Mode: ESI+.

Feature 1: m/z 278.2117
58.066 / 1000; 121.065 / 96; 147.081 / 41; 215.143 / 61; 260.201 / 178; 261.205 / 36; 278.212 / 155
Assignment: C17H27NO2, seen as [M+H]+. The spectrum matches Venlafaxine, COc1ccc(C(CN(C)C)C2(O)CCCCC2)cc1 (MSI level 2). The spectrum does not separate it from Zenidolol (Cc1ccc(OCC(O)C(C)NC(C)C)c2c1CCC2). Belongs to Phenol ethers. Retention 3.0 min.
Peak formulas, by exact mass: 58.066 C3H8N+ | 121.065 C8H9O+ | 147.081 C10H11O+ | 215.143 C15H19O+ (C2H9NO lost) | 260.201 C17H26NO+ (H2O lost) | 278.212 precursor

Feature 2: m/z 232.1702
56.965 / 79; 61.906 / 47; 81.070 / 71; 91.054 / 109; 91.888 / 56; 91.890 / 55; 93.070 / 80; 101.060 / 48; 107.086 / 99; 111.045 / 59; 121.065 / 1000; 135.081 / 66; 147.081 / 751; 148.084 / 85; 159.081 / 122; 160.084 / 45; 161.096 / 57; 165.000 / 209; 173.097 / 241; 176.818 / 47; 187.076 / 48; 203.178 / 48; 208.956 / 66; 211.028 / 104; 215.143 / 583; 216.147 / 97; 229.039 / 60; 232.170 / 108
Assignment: The ion is C15H22NO+. Confidence 0.98. Retention 2.9 min.
Peak formulas, by exact mass: 81.070 C6H9+ | 91.054 C7H7+ | 93.070 C7H9+ | 107.086 C8H11+ | 121.065 C8H9O+ | 135.081 C9H11O+ (C6H11N lost) | 147.081 C10H11O+ (C5H11N lost) | 159.081 C11H11O+ (C4H11N lost) | 161.096 C11H13O+ (C4H9N lost) | 173.097 C12H13O+ (C3H9N lost) | 215.143 C15H19O+ (NH3 lost) | 232.170 precursor

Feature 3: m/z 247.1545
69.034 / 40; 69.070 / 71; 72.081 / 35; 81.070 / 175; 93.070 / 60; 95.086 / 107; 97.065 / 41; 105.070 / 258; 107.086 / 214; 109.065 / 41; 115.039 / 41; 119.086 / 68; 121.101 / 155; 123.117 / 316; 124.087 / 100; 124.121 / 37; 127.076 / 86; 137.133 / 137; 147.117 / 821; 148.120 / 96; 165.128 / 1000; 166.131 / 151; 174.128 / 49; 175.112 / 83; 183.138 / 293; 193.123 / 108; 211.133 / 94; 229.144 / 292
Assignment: Likely formula C12H22O5 ([M+H]+, ion C12H23O5+). Confidence 0.94. Retention 3.2 min.
Chance of each structure for C12H22O5 [M+H]+: 3-hydroxydodecanedioic acid, O=C(O)CCCCCCCCC(O)CC(=O)O: 30% | 6-hydroxydodecanedioic acid, O=C(O)CCCCCC(O)CCCCC(=O)O: 8% | 5-hydroxydodecanedioic acid, O=C(O)CCCCCCC(O)CCCC(=O)O: 5% | other: 57%
Peak formulas, by exact mass: 69.034 C4H5O+ | 69.070 C5H9+ | 81.070 C6H9+ | 93.070 C7H9+ | 95.086 C7H11+ | 97.065 C6H9O+ | 105.070 C8H9+ | 107.086 C8H11+ | 109.065 C7H9O+ | 115.039 C5H7O3+ | 119.086 C9H11+ | 121.101 C9H13+ | 123.117 C9H15+ | 127.076 C7H11O2+ | 137.133 C10H17+ | 147.117 C11H15+ | 165.128 C11H17O+ (CH6O4 lost) | 175.112 C12H15O+ (H8O4 lost) | 183.138 C11H19O2+ (CH2O2 + H2O lost) | 193.123 C12H17O2+ (3 H2O lost) | 211.133 C12H19O3+ (2 H2O lost) | 229.144 C12H21O4+ (H2O lost)

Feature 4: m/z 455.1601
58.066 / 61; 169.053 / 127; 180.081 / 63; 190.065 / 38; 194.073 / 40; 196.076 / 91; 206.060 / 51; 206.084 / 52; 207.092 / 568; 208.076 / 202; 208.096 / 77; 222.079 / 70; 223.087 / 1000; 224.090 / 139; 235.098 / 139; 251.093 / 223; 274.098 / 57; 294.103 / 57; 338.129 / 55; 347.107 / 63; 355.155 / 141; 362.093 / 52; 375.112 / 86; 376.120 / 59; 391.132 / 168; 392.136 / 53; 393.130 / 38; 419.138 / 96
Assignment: Likely formula C22H23ClN6O3 ([M+H]+, ion C22H24ClN6O3+). Class: Azoles. Confidence 0.96. Retention 3.2 min.
Peak formulas, by exact mass: 58.066 C3H8N+ | 169.053 C8H10ClN2+ | 180.081 C13H10N+ | 194.073 C11H13ClN+ | 196.076 C13H10NO+ | 206.060 C14H8NO+ | 207.092 C14H11N2+ | 208.076 C14H10NO+ | 222.079 C11H13ClN3+ | 223.087 C14H11N2O+ | 235.098 C14H11N4+ | 251.093 C14H11N4O+ | 274.098 C17H12N3O+ | 294.103 C20H12N3+ | 347.107 C20H16ClN4+ | 355.155 C22H19N4O+ | 375.112 C20H16ClN6+ (C2H8O3 lost) | 419.138 C22H20ClN6O+ (2 H2O lost)

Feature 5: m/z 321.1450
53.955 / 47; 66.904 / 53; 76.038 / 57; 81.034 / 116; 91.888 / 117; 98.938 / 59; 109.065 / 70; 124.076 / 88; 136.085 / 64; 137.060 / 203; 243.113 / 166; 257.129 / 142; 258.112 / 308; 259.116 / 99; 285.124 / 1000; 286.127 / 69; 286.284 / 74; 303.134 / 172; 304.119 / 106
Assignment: Likely formula C16H20N2O5 ([M+H]+, ion C16H21N2O5+). Confidence 0.86. Retention 3.0 min.
Peak formulas, by exact mass: 76.038 C2H6NO2+ | 81.034 C5H5O+ | 109.065 C7H9O+ | 124.076 C7H10NO+ | 137.060 C8H9O2+ | 243.113 C14H15N2O2+ (C2H6O3 lost) | 257.129 C15H17N2O2+ (CH2O2 + H2O lost) | 258.112 C15H16NO3+ (CH5NO2 lost) | 285.124 C16H17N2O3+ (2 H2O lost) | 303.134 C16H19N2O4+ (H2O lost) | 304.119 C16H18NO5+ (NH3 lost)

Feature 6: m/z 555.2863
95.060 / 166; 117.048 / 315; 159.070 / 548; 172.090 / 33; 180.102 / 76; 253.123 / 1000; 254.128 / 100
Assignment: Unassigned. Retention 3.2 min.

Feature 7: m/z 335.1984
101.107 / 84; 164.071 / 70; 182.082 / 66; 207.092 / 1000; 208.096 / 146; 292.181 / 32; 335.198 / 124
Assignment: Likely formula C19H22N6 ([M+H]+, ion C19H23N6+). Class: Benzene and substituted derivatives. Confidence 0.98. Retention 3.1 min.
Chance of each structure for C19H22N6 [M+H]+: CCCCC(N)=NCc1ccc(-c2ccccc2-c2nn[nH]n2)cc1: 29% | CN1CCN(Cc2ccc(-c3ccccc3-c3nn[nH]n3)cc2)CC1: 17% | other: 54%
Peak formulas, by exact mass: 101.107 C5H13N2+ | 207.092 C14H11N2+ | 335.198 precursor

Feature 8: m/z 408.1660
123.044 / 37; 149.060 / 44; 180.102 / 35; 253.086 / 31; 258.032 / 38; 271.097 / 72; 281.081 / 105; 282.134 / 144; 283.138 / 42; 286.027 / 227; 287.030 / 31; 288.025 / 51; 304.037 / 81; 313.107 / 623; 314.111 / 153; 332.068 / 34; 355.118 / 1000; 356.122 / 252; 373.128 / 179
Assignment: Likely formula C20H22O8 ([M+NH4]+, ion C20H26NO8+). Confidence 0.97. Retention 3.3 min.
Chance of each structure for C20H22O8 [M+NH4]+: COc1cc(CCC(=O)O)cc(-c2cc(CCC(=O)O)cc(OC)c2O)c1O: 34% | COc1ccc(-c2c(C(=O)O)cc(OC)c(OC)c2OC)c(CCC(=O)O)c1: 5% | other: 61%
Peak formulas, by exact mass: 149.060 C9H9O2+ | 271.097 C16H15O4+ | 281.081 C17H13O4+ | 282.134 C14H20NO5+ | 313.107 C18H17O5+ (C2H9NO3 lost) | 355.118 C20H19O6+ (2 H2O + NH3 lost) | 373.128 C20H21O7+ (H2O + NH3 lost)

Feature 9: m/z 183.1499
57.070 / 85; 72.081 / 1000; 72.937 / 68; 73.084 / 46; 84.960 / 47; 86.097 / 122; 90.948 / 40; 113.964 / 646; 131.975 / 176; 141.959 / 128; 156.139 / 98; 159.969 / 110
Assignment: Likely formula C10H18N2O ([M+H]+, ion C10H19N2O+). Confidence 0.95. Retention 3.2 min.
Peak formulas, by exact mass: 57.070 C4H9+ | 72.081 C4H10N+ | 86.097 C5H12N+ (C5H7NO lost) | 156.139 C9H18NO+ (HCN lost)

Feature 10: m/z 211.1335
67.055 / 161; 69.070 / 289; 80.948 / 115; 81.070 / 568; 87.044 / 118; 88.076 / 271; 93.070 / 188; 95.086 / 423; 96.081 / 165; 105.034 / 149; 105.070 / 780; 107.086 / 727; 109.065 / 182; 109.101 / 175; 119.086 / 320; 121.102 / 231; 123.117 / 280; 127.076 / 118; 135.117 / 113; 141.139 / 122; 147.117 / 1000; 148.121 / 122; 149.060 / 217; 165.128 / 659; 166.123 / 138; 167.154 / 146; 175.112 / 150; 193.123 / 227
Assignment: The ion is C12H19O3+. May be an in-source fragment. Confidence 1.00. Retention 3.2 min.
Peak formulas, by exact mass: 67.055 C5H7+ | 69.070 C5H9+ | 81.070 C6H9+ | 87.044 C4H7O2+ | 93.070 C7H9+ | 95.086 C7H11+ | 105.034 C7H5O+ | 105.070 C8H9+ | 107.086 C8H11+ | 109.065 C7H9O+ | 109.101 C8H13+ | 119.086 C9H11+ (C3H8O3 lost) | 121.102 C9H13+ (C3H6O3 lost) | 123.117 C9H15+ (C3H4O3 lost) | 127.076 C7H11O2+ (C5H8O lost) | 135.117 C10H15+ (C2H4O3 lost) | 147.117 C11H15+ (CH2O2 + H2O lost) | 149.060 C9H9O2+ (C3H10O lost) | 165.128 C11H17O+ (CH2O2 lost) | 175.112 C12H15O+ (2 H2O lost) | 193.123 C12H17O2+ (H2O lost)

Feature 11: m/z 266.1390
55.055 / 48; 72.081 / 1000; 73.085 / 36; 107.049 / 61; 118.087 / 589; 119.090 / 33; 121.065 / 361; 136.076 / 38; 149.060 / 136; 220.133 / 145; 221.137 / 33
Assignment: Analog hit: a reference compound | CC(C)C(NC(=O)CCc1ccccc1)C(=O)O | [M+H]+ | delta +15.9949 | +O. Likely C14H19NO4, observed as [M+H]+. Reads as an extra oxygen (hydroxylated or oxidized form). The scaffold is a hypothesis. Retention 3.1 min.
Peak formulas, by exact mass: 55.055 C4H7+ | 72.081 C4H10N+ | 107.049 C7H7O+ | 118.087 C5H12NO2+ | 121.065 C8H9O+ | 149.060 C9H9O2+ | 220.133 C13H18NO2+ (CH2O2 lost)

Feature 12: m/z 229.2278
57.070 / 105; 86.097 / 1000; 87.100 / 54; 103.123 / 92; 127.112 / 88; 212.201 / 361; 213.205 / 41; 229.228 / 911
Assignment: C13H28N2O, [M+H]+, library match (level 2). SMILES CCCCCCCC(=O)NCCCCCN. Retention 3.2 min.
Peak formulas, by exact mass: 57.070 C4H9+ from *CCCC | 86.097 C5H12N+ from *CCCCCN | 103.123 C5H15N2+ from *NCCCCCN | 127.112 C8H15O+ from *C(=O)CCCCCCC | 212.201 C13H26NO+ (NH3 lost) | 229.228 precursor

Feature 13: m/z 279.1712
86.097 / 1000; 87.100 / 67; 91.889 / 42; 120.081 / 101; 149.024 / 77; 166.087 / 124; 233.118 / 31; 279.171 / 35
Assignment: C15H22N2O3, seen as [M+H]+. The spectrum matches H-Leu-Phe-OH, CC(C)CC(N)C(=O)NC(Cc1ccccc1)C(=O)O (MSI level 2). Regioisomers cannot be ruled out by MS2. Compound class: Carboxylic acids and derivatives. Retention 2.9 min.
Peak formulas, by exact mass: 86.097 C5H12N+ | 120.081 C8H10N+ | 149.024 C8H5O3+ | 166.087 C9H12NO2+ | 279.171 precursor

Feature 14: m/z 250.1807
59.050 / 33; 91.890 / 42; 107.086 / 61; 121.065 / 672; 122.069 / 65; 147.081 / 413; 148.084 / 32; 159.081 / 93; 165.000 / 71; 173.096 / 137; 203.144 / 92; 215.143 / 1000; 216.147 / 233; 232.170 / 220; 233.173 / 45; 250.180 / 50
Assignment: Level 2: N,N-Didesmethylvenlafaxine | C15H23NO2 | [M+H]+ | COc1ccc(C(CN)C2(O)CCCCC2)cc1. (Benzenoids > Phenol ethers). Retention 2.9 min.
Peak formulas, by exact mass: 121.065 C8H9O+ | 147.081 C10H11O+ | 173.096 C12H13O+ (C3H11NO lost) | 203.144 C14H19O+ (CH5NO lost) | 215.143 C15H19O+ (H2O + NH3 lost) | 232.170 C15H22NO+ (H2O lost) | 250.180 precursor

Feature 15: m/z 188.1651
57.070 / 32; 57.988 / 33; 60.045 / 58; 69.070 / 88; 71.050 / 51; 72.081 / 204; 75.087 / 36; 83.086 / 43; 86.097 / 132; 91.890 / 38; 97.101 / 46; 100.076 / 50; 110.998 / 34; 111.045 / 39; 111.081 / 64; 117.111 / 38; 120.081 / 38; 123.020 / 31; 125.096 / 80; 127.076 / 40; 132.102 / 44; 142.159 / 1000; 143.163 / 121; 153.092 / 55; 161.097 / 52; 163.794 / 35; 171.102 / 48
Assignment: Likely formula C10H21NO2 ([M+H]+, ion C10H22NO2+). Class: Carboxylic acids and derivatives. Confidence 0.91. Retention 3.2 min.
Chance of each structure for C10H21NO2 [M+H]+: 2-Aminodecanoic acid, CCCCCCCCC(N)C(=O)O: 30% | 2-amino-8-methylnonanoic acid, CC(C)CCCCCC(N)C(=O)O: 4% | other: 66%
Peak formulas, by exact mass: 60.045 C2H6NO+ | 69.070 C5H9+ | 71.050 C4H7O+ | 72.081 C4H10N+ | 83.086 C6H11+ | 86.097 C5H12N+ | 97.101 C7H13+ (C3H9NO2 lost) | 100.076 C5H10NO+ (C5H12O lost) | 111.081 C7H11O+ (C3H11NO lost) | 125.096 C8H13O+ (C2H9NO lost) | 132.102 C6H14NO2+ (C4H8 lost) | 142.159 C9H20N+ (CH2O2 lost)

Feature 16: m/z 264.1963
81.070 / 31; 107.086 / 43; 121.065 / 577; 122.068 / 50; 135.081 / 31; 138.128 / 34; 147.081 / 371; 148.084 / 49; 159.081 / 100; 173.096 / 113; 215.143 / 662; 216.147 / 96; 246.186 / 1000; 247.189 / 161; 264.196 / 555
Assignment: [M+H]+, C16H25NO2, CNCC(c1ccc(OC)cc1)C1(O)CCCCC1, N-Desmethylvenlafaxine [level 2]. (Phenol ethers). Retention 3.0 min.
Peak formulas, by exact mass: 121.065 C8H9O+ | 138.128 C9H16N+ | 147.081 C10H11O+ | 215.143 C15H19O+ (CH7NO lost) | 246.186 C16H24NO+ (H2O lost) | 264.196 precursor

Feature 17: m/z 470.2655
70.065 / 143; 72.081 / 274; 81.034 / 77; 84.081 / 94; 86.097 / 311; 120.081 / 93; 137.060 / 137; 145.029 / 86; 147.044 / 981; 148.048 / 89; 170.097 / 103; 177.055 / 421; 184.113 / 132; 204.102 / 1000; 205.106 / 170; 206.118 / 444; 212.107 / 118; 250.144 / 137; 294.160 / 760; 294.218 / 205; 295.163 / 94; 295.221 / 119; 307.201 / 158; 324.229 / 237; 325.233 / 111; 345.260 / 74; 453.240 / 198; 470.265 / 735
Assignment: The ion is C26H36N3O5+. Confidence 0.98. Retention 2.7 min.
Peak formulas, by exact mass: 70.065 C4H8N+ | 72.081 C4H10N+ | 81.034 C5H5O+ | 84.081 C5H10N+ | 86.097 C5H12N+ | 120.081 C8H10N+ | 137.060 C8H9O2+ | 145.029 C9H5O2+ | 147.044 C9H7O2+ | 170.097 C12H12N+ | 177.055 C10H9O3+ | 184.113 C13H14N+ | 204.102 C12H14NO2+ | 206.118 C12H16NO2+ | 212.107 C14H14NO+ | 250.144 C14H20NO3+ | 294.160 C18H20N3O+ | 294.218 C16H28N3O2+ | 307.201 C17H27N2O3+ | 324.229 C17H30N3O3+ | 453.240 C26H33N2O5+ (NH3 lost) | 470.265 precursor

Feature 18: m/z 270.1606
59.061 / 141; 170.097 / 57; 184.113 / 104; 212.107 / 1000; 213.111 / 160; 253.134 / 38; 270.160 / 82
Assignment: The ion is C16H20N3O+. Confidence 0.97. Retention 2.8 min.
Peak formulas, by exact mass: 59.061 C2H7N2+ | 170.097 C12H12N+ | 184.113 C13H14N+ (C3H6N2O lost) | 212.107 C14H14NO+ (C2H6N2 lost) | 270.160 precursor

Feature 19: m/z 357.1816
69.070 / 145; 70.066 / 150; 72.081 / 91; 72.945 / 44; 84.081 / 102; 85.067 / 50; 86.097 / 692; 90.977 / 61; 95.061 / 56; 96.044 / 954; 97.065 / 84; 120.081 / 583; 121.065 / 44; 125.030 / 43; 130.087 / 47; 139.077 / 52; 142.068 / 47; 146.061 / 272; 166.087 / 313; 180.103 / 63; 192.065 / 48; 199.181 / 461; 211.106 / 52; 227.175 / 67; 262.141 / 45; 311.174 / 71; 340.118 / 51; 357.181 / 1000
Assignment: Formula only (level 4): C20H24N2O4, [M+H]+. Retention 2.8 min.
Peak formulas, by exact mass: 69.070 C5H9+ | 70.066 C4H8N+ | 72.081 C4H10N+ | 84.081 C5H10N+ | 86.097 C5H12N+ | 95.061 C5H7N2+ | 96.044 C5H6NO+ | 97.065 C6H9O+ | 120.081 C8H10N+ | 121.065 C8H9O+ | 130.087 C6H12NO2+ | 139.077 C8H11O2+ | 146.061 C9H8NO+ | 166.087 C9H12NO2+ | 180.103 C10H14NO2+ | 192.065 C10H10NO3+ | 357.181 precursor

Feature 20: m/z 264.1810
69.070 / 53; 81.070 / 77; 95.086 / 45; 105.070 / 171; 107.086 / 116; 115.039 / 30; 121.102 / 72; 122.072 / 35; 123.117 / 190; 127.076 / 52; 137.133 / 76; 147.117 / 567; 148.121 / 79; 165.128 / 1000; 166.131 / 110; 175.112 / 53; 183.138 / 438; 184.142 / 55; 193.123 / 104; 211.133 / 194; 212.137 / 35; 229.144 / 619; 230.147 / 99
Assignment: Likely formula C12H22O5 ([M+NH4]+, ion C12H26NO5+). Confidence 0.99. Retention 3.2 min.
Peak formulas, by exact mass: 69.070 C5H9+ | 81.070 C6H9+ | 95.086 C7H11+ | 105.070 C8H9+ | 107.086 C8H11+ | 121.102 C9H13+ | 123.117 C9H15+ | 127.076 C7H11O2+ | 137.133 C10H17+ | 147.117 C11H15+ | 165.128 C11H17O+ (CH9NO4 lost) | 175.112 C12H15O+ (H11NO4 lost) | 183.138 C11H19O2+ (CH7NO3 lost) | 193.123 C12H17O2+ (H9NO3 lost) | 211.133 C12H19O3+ (2 H2O + NH3 lost) | 229.144 C12H21O4+ (H2O + NH3 lost)

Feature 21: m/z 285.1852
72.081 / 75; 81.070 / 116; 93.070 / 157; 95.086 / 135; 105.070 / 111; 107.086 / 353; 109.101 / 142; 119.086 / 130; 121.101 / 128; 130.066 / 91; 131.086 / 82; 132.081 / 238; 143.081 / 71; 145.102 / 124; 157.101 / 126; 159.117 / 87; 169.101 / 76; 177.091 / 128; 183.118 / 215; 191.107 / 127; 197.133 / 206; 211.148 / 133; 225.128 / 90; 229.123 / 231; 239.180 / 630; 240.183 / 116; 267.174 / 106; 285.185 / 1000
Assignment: The ion is C19H25O2+. Confidence 1.00. Retention 3.1 min.
Peak formulas, by exact mass: 81.070 C6H9+ | 93.070 C7H9+ | 95.086 C7H11+ | 105.070 C8H9+ | 107.086 C8H11+ | 109.101 C8H13+ | 119.086 C9H11+ | 121.101 C9H13+ | 131.086 C10H11+ | 145.102 C11H13+ | 157.101 C12H13+ | 159.117 C12H15+ | 169.101 C13H13+ | 177.091 C11H13O2+ | 183.118 C14H15+ | 191.107 C12H15O2+ (C7H10 lost) | 197.133 C15H17+ (C4H8O2 lost) | 211.148 C16H19+ (C3H6O2 lost) | 225.128 C16H17O+ (C3H8O lost) | 229.123 C15H17O2+ (C4H8 lost) | 239.180 C18H23+ (CH2O2 lost) | 267.174 C19H23O+ (H2O lost) | 285.185 precursor

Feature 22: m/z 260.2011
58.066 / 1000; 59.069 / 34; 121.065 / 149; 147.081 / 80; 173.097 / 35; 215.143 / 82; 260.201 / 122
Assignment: The ion is C17H26NO+. Class: Phenol ethers. Confidence 0.98. Retention 3.0 min.
Peak formulas, by exact mass: 58.066 C3H8N+ | 121.065 C8H9O+ | 147.081 C10H11O+ | 215.143 C15H19O+ (C2H7N lost) | 260.201 precursor

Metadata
Organism or sample type: Homo sapiens
Acquired on: Q Exactive
Preparation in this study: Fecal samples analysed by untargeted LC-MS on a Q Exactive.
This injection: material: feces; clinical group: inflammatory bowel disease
Title: IBD Stool Samples Metabolomics
